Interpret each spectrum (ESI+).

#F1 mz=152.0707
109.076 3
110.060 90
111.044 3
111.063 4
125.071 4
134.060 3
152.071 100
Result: Ion formula C8H10NO2+; adduct and structure open. Observed at 39 s.
Peak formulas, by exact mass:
152.071 C8H10NO2+ precursor
110.060 C6H8NO+

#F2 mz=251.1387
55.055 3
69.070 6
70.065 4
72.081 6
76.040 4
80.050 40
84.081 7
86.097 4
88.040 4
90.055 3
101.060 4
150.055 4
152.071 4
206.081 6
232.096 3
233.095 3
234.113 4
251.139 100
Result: Ion formula C13H19N2O3+; adduct and structure open. Observed at 40 s.
Peak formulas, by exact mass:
251.139 C13H19N2O3+ precursor
234.113 C13H16NO3+
206.081 C11H12NO3+
152.071 C8H10NO2+
150.055 C8H8NO2+
101.060 C5H9O2+
90.055 C3H8NO2+
88.040 C3H6NO2+
86.097 C5H12N+
84.081 C5H10N+
80.050 C5H6N+
76.040 C2H6NO2+
72.081 C4H10N+
70.065 C4H8N+
69.070 C5H9+
55.055 C4H7+

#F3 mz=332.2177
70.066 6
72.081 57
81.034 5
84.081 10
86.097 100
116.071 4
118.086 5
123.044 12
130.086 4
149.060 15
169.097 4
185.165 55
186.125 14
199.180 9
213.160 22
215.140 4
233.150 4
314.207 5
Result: Ion C15H30N3O5+, likely [M+H]+ of C15H29N3O5; structure open. Observed at 41 s.
Candidates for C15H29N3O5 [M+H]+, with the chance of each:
Leu-Val-Thr, CC(C)CC(N)C(=O)NC(C(=O)NC(C(=O)O)C(C)O)C(C)C, p=9%
Ile-Val-Thr, CCC(C)C(N)C(=O)NC(C(=O)NC(C(=O)O)C(C)O)C(C)C, p=3%
not listed, p=88%
Peak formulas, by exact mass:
314.207 C15H28N3O4+
233.150 C10H21N2O4+
215.140 C10H19N2O3+
213.160 C11H21N2O2+
199.180 C11H23N2O+
185.165 C10H21N2O+
169.097 C8H13N2O2+
149.060 C9H9O2+
130.086 C6H12NO2+
123.044 C7H7O2+
118.086 C5H12NO2+
116.071 C5H10NO2+
86.097 C5H12N+
84.081 C5H10N+
81.034 C5H5O+
72.081 C4H10N+
70.066 C4H8N+

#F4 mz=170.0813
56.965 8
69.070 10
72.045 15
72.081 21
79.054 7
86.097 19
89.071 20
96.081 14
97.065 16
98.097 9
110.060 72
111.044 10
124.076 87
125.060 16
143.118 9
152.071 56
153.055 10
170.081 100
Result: Ion C8H12NO3+, likely [M+H]+ of C8H11NO3; structure open. Observed at 41 s.
Peak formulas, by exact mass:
170.081 C8H12NO3+ precursor
153.055 C8H9O3+
152.071 C8H10NO2+
125.060 C7H9O2+
124.076 C7H10NO+
111.044 C6H7O2+
110.060 C6H8NO+
98.097 C6H12N+
97.065 C6H9O+
96.081 C6H10N+
86.097 C5H12N+
79.054 C6H7+
72.081 C4H10N+
72.045 C3H6NO+
69.070 C5H9+

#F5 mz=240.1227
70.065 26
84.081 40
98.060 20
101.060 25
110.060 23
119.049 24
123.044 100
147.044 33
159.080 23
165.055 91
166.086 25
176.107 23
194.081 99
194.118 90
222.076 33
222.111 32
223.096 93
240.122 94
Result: Ion formula C12H18NO4+; adduct and structure open. Observed at 42 s.
Peak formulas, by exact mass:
240.122 C12H18NO4+ precursor
223.096 C12H15O4+
194.118 C11H16NO2+
194.081 C10H12NO3+
176.107 C11H14NO+
166.086 C9H12NO2+
165.055 C9H9O3+
159.080 C11H11O+
147.044 C9H7O2+
123.044 C7H7O2+
119.049 C8H7O+
110.060 C6H8NO+
101.060 C5H9O2+
98.060 C5H8NO+
84.081 C5H10N+
70.065 C4H8N+

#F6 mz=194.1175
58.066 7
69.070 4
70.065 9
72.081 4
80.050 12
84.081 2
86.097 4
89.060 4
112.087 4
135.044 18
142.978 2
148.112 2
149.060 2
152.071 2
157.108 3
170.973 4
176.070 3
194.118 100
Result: Ion formula C11H16NO2+; adduct and structure open. Observed at 43 s.
Peak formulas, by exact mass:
194.118 C11H16NO2+ precursor
152.071 C8H10NO2+
149.060 C9H9O2+
148.112 C10H14N+
135.044 C8H7O2+
86.097 C5H12N+
84.081 C5H10N+
80.050 C5H6N+
72.081 C4H10N+
70.065 C4H8N+
69.070 C5H9+
58.066 C3H8N+

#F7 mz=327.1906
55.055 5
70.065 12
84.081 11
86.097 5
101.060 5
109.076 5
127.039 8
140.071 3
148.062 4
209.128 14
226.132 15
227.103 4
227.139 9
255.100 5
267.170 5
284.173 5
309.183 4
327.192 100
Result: Ion formula probably C16H27N2O5+. Observed at 43 s.
Candidates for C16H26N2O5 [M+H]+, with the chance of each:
CC(C)(C)OC(=O)N1CCCC1C(=O)N1CCC(C(=O)O)CC1, p=15%
CC(C)(C)OC(=O)N1CCCC(C(=O)N2CCCC2C(=O)O)C1, p=3%
not listed, p=82%
Peak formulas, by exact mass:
327.192 C16H27N2O5+ precursor
309.183 C16H25N2O4+
284.173 C14H24N2O4+•
267.170 C14H23N2O3+
227.139 C11H19N2O3+
227.103 C10H15N2O4+
226.132 C11H18N2O3+•
209.128 C11H17N2O2+
140.071 C7H10NO2+
127.039 C6H7O3+
109.076 C6H9N2+
101.060 C5H9O2+
86.097 C5H12N+
84.081 C5H10N+
70.065 C4H8N+
55.055 C4H7+

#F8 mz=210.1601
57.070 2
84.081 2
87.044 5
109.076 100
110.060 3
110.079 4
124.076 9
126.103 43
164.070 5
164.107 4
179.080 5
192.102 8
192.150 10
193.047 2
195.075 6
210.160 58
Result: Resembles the [M+H]+ spectrum of a known compound (CCCCC(=O)NCCc1c[nH]cn1, m/z 196.1444); the precursor differs by +CH2. (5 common, 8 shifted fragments) That gives C11H19N3O ([M+H]+). Likely change: one more CH2 (methylated form or homolog). The scaffold is a hypothesis. Observed at 44 s.
Peak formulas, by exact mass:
210.160 C11H20N3O+ precursor
192.150 C11H18N3+
164.107 C10H14NO+
126.103 C6H12N3+
124.076 C7H10NO+
110.060 C6H8NO+
109.076 C6H9N2+
84.081 C5H10N+
57.070 C4H9+

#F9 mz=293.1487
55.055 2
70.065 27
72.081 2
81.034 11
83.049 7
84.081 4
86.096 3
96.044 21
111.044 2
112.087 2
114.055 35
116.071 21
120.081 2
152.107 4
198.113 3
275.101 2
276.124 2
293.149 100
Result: C15H21N2O4+ fits the precursor and fragments; [M+H]+ of C15H20N2O4. Structure not assigned. Observed at 44 s.
Peak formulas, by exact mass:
293.149 C15H21N2O4+ precursor
276.124 C15H18NO4+
198.113 C10H16NO3+
152.107 C9H14NO+
120.081 C8H10N+
116.071 C5H10NO2+
114.055 C5H8NO2+
111.044 C6H7O2+
96.044 C5H6NO+
86.096 C5H12N+
84.081 C5H10N+
83.049 C5H7O+
81.034 C5H5O+
72.081 C4H10N+
70.065 C4H8N+
55.055 C4H7+

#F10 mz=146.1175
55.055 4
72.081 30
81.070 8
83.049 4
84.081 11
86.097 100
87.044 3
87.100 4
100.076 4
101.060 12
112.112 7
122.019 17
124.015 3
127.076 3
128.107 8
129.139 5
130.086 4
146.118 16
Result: Ion formula C7H16NO2+; adduct and structure open. Class: Carboxylic acids and derivatives. Observed at 45 s.
Peak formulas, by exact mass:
146.118 C7H16NO2+ precursor
130.086 C6H12NO2+
128.107 C7H14NO+
101.060 C5H9O2+
100.076 C5H10NO+
86.097 C5H12N+
84.081 C5H10N+
81.070 C6H9+
72.081 C4H10N+
55.055 C4H7+

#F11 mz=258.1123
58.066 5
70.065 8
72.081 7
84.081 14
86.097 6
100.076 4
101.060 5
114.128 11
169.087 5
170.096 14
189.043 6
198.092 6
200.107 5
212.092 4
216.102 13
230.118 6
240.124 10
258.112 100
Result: Ion formula C15H16NO3+; adduct and structure open. Observed at 45 s.
Peak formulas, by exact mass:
258.112 C15H16NO3+ precursor
230.118 C14H16NO2+
216.102 C13H14NO2+
200.107 C13H14NO+
198.092 C13H12NO+
189.043 C10H7NO3+•
170.096 C12H12N+
101.060 C5H9O2+
100.076 C5H10NO+
84.081 C5H10N+
72.081 C4H10N+
70.065 C4H8N+
58.066 C3H8N+

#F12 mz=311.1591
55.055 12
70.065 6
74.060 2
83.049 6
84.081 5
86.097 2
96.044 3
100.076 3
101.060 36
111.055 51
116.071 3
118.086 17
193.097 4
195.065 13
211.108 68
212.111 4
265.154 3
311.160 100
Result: Ion C15H23N2O5+; neutral C15H22N2O5, RDBE 6; structure open. Observed at 46 s.
Peak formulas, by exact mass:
311.160 C15H23N2O5+ precursor
265.154 C14H21N2O3+
211.108 C10H15N2O3+
195.065 C10H11O4+
193.097 C10H13N2O2+
118.086 C5H12NO2+
111.055 C5H7N2O+
101.060 C5H9O2+
96.044 C5H6NO+
84.081 C5H10N+
83.049 C5H7O+
70.065 C4H8N+
55.055 C4H7+

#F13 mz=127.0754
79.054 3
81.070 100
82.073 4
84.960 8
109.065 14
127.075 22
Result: Ion formula C7H11O2+; adduct and structure open. Observed at 47 s.
Peak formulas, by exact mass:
127.075 C7H11O2+ precursor
109.065 C7H9O+
81.070 C6H9+

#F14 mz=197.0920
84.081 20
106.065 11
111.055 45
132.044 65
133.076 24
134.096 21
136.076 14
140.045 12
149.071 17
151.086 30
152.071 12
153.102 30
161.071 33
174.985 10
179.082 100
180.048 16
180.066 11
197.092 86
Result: Ion formula C9H13N2O3+; adduct and structure open. Observed at 47 s.
Peak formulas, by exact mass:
197.092 C9H13N2O3+ precursor
180.066 C9H10NO3+
179.082 C9H11N2O2+
161.071 C9H9N2O+
153.102 C8H13N2O+
152.071 C8H10NO2+
151.086 C8H11N2O+
149.071 C8H9N2O+
136.076 C8H10NO+
133.076 C8H9N2+
132.044 C8H6NO+
111.055 C5H7N2O+
106.065 C7H8N+
84.081 C5H10N+

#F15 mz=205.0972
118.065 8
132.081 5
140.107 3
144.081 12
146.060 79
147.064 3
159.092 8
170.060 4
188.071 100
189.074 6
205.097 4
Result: [M+H]+, C11H12N2O2, NC(Cc1c[nH]c2ccccc12)C(=O)O, Tryptophan [level 2] The spectrum does not separate it from O=C(O)CNCc1c[nH]c2ccccc12. Class: Organoheterocyclic compounds > Indoles and derivatives. Observed at 48 s.
Peak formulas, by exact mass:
205.097 C11H13N2O2+ precursor
188.071 C11H10NO2+
170.060 C11H8NO+
159.092 C10H11N2+
146.060 C9H8NO+
144.081 C10H10N+
132.081 C9H10N+
118.065 C8H8N+

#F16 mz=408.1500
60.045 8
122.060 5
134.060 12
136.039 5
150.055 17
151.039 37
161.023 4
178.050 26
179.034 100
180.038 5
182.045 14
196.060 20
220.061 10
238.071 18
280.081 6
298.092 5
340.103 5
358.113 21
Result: Ion C16H26NO11+, likely [M+H]+ of C16H25NO11; structure open. Class: Organooxygen compounds. Observed at 48 s.
Candidates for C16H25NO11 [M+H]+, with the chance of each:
COC1(C(=O)O)CC(O)C(NC(C)=O)C(C(OC(C)=O)C(O)COC(C)=O)O1 (in silico), p=7%
COC1(C(=O)O)CC(OC(C)=O)C(NC(C)=O)C(C(O)C(O)COC(C)=O)O1, p=3%
not listed, p=90%
Peak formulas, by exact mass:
358.113 C15H20NO9+
340.103 C15H18NO8+
298.092 C13H16NO7+
280.081 C13H14NO6+
220.061 C11H10NO4+
196.060 C9H10NO4+
182.045 C8H8NO4+
179.034 C9H7O4+
178.050 C9H8NO3+
161.023 C9H5O3+
151.039 C8H7O3+
150.055 C8H8NO2+
136.039 C7H6NO2+
134.060 C8H8NO+
122.060 C7H8NO+
60.045 C2H6NO+

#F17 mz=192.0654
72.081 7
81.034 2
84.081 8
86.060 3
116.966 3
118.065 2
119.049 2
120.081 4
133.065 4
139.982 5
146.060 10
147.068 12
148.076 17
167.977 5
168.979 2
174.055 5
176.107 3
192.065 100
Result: Ion C10H10NO3+, likely [M+H]+ of C10H9NO3; structure open. Observed at 48 s.
Candidates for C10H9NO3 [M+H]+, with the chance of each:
5-hydroxyindole-3-acetic acid, O=C(O)Cc1c[nH]c2ccc(O)cc12, p=10%
not listed, p=90%
Peak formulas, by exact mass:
192.065 C10H10NO3+ precursor
174.055 C10H8NO2+
148.076 C9H10NO+
147.068 C9H9NO+•
146.060 C9H8NO+
133.065 C9H9O+
120.081 C8H10N+
119.049 C8H7O+
118.065 C8H8N+
81.034 C5H5O+

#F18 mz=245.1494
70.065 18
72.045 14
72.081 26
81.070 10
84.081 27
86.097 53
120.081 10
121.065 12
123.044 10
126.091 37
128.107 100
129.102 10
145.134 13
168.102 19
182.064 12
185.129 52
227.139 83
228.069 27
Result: Ion C11H21N2O4+, likely [M+H]+ of C11H20N2O4; structure open. Observed at 49 s.
Candidates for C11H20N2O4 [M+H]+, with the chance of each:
CC(=O)NCCCCCNC(=O)CCC(=O)O (in silico), p=22%
not listed, p=78%
Peak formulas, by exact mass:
227.139 C11H19N2O3+
185.129 C9H17N2O2+
168.102 C9H14NO2+
145.134 C7H17N2O+
129.102 C6H13N2O+
128.107 C7H14NO+
126.091 C7H12NO+
123.044 C7H7O2+
121.065 C8H9O+
120.081 C8H10N+
86.097 C5H12N+
84.081 C5H10N+
81.070 C6H9+
72.081 C4H10N+
72.045 C3H6NO+
70.065 C4H8N+

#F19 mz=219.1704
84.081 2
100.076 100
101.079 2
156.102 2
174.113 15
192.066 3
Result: Ion formula C10H23N2O3+; adduct and structure open. Observed at 50 s.
Peak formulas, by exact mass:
174.113 C8H16NO3+
100.076 C5H10NO+

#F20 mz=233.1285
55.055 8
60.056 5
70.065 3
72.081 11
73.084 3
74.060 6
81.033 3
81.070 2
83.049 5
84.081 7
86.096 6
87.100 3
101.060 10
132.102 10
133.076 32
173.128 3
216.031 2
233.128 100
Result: Ion formula C13H17N2O2+; adduct and structure open. May be an in-source fragment. Observed at 51 s.
Peak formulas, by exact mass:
233.128 C13H17N2O2+ precursor
133.076 C8H9N2+
101.060 C5H9O2+
86.096 C5H12N+
84.081 C5H10N+
83.049 C5H7O+
81.070 C6H9+
81.033 C5H5O+
74.060 C3H8NO+
72.081 C4H10N+
70.065 C4H8N+
55.055 C4H7+

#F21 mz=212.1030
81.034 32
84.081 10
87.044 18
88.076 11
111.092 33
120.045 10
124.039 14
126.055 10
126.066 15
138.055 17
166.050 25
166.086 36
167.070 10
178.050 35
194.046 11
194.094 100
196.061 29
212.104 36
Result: Ion formula probably C9H14N3O3+. Observed at 51 s.
Peak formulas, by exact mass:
212.104 C9H14N3O3+ precursor
194.094 C9H12N3O2+
166.050 C8H8NO3+
138.055 C7H8NO2+
126.066 C5H8N3O+
126.055 C6H8NO2+
124.039 C6H6NO2+
120.045 C7H6NO+
111.092 C6H11N2+
88.076 C4H10NO+
87.044 C4H7O2+
84.081 C5H10N+
81.034 C5H5O+

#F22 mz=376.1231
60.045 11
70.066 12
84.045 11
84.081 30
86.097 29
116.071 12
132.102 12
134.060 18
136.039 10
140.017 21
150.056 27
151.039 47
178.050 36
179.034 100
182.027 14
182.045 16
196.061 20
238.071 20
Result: Ion C15H22NO10+, likely [M+H]+ of C15H21NO10; structure open. Observed at 53 s.
Peak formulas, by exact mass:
238.071 C11H12NO5+
196.061 C9H10NO4+
182.045 C8H8NO4+
179.034 C9H7O4+
178.050 C9H8NO3+
151.039 C8H7O3+
150.056 C8H8NO2+
136.039 C7H6NO2+
134.060 C8H8NO+
132.102 C6H14NO2+
116.071 C5H10NO2+
86.097 C5H12N+
84.081 C5H10N+
84.045 C4H6NO+
70.066 C4H8N+
60.045 C2H6NO+

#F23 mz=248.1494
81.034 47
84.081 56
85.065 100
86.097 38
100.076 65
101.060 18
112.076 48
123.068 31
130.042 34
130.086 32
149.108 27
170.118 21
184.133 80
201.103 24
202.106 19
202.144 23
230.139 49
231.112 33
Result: Ion C11H22NO5+, likely [M+H]+ of C11H21NO5; structure open. Observed at 53 s.
Peak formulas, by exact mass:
230.139 C11H20NO4+
202.144 C10H20NO3+
184.133 C10H18NO2+
170.118 C9H16NO2+
130.086 C6H12NO2+
130.042 C9H6O+•
123.068 C7H9NO+•
112.076 C6H10NO+
101.060 C5H9O2+
100.076 C5H10NO+
86.097 C5H12N+
85.065 C5H9O+
84.081 C5H10N+
81.034 C5H5O+

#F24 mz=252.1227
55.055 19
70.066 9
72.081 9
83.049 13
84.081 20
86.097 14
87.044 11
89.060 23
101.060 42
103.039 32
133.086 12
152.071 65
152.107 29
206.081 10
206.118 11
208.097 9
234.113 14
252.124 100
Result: Ion C13H18NO4+, likely [M+H]+ of C13H17NO4; structure open. Observed at 54 s.
Peak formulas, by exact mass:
252.124 C13H18NO4+ precursor
234.113 C13H16NO3+
208.097 C11H14NO3+
206.118 C12H16NO2+
206.081 C11H12NO3+
152.107 C9H14NO+
152.071 C8H10NO2+
133.086 C6H13O3+
103.039 C4H7O3+
101.060 C5H9O2+
89.060 C4H9O2+
87.044 C4H7O2+
86.097 C5H12N+
84.081 C5H10N+
83.049 C5H7O+
72.081 C4H10N+
70.066 C4H8N+
55.055 C4H7+

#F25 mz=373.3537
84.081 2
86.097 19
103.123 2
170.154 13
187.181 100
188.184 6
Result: Ion formula C20H45N4O2+; adduct and structure open. Observed at 54 s.
Peak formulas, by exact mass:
187.181 C10H23N2O+
170.154 C10H20NO+
86.097 C5H12N+

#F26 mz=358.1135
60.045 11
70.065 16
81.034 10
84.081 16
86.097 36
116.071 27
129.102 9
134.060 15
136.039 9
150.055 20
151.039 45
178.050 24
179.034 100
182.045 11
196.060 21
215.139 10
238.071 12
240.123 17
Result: Ion formula C15H20NO9+; adduct and structure open. Observed at 55 s.
Peak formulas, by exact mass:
240.123 C12H18NO4+
238.071 C11H12NO5+
196.060 C9H10NO4+
182.045 C8H8NO4+
179.034 C9H7O4+
178.050 C9H8NO3+
151.039 C8H7O3+
150.055 C8H8NO2+
136.039 C7H6NO2+
134.060 C8H8NO+
116.071 C5H10NO2+
86.097 C5H12N+
84.081 C5H10N+
81.034 C5H5O+
70.065 C4H8N+
60.045 C2H6NO+

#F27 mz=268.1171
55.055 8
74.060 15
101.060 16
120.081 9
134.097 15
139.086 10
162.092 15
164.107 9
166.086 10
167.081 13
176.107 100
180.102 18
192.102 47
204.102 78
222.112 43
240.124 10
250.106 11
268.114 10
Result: Ion formula C13H18NO5+; adduct and structure open. Observed at 55 s.
Peak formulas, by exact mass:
250.106 C13H16NO4+
240.124 C12H18NO4+
222.112 C12H16NO3+
204.102 C12H14NO2+
192.102 C11H14NO2+
180.102 C10H14NO2+
176.107 C11H14NO+
166.086 C9H12NO2+
164.107 C10H14NO+
162.092 C10H12NO+
134.097 C9H12N+
120.081 C8H10N+
101.060 C5H9O2+
74.060 C3H8NO+
55.055 C4H7+

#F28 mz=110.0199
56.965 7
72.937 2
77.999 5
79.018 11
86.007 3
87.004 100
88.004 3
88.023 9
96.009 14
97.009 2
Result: Not annotated. Observed at 55 s.

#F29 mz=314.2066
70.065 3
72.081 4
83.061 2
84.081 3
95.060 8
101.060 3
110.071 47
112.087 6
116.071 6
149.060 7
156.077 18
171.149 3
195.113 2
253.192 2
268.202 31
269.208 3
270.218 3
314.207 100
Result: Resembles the [M+H]+ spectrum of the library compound (CCCCCCCCC(=O)NC(Cc1c[nH]cn1)C(=O)O, m/z 296.1969); the precursor differs by +H2O. 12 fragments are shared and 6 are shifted. Ion formula C15H28N3O4+. Suggests water added: a hydrated form, or a less dehydrated ion of the same compound. The formula is firmer than the structure. Observed at 56 s.
Peak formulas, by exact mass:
314.207 C15H28N3O4+ precursor
270.218 C14H28N3O2+
268.202 C14H26N3O2+
253.192 C14H25N2O2+
156.077 C6H10N3O2+
116.071 C5H10NO2+
112.087 C5H10N3+
110.071 C5H8N3+
95.060 C5H7N2+
84.081 C5H10N+
83.061 C4H7N2+
72.081 C4H10N+
70.065 C4H8N+

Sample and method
Sample origin: Homo sapiens
Instrument: Q Exactive
Study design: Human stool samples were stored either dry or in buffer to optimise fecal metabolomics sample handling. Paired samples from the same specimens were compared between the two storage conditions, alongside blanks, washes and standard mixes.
Material: stool
Treatment: stored dry (no buffer)
Method: C18 RP UHPLC positive, Q Exactive
Project: Neurogerm Core buffer-stored samples.
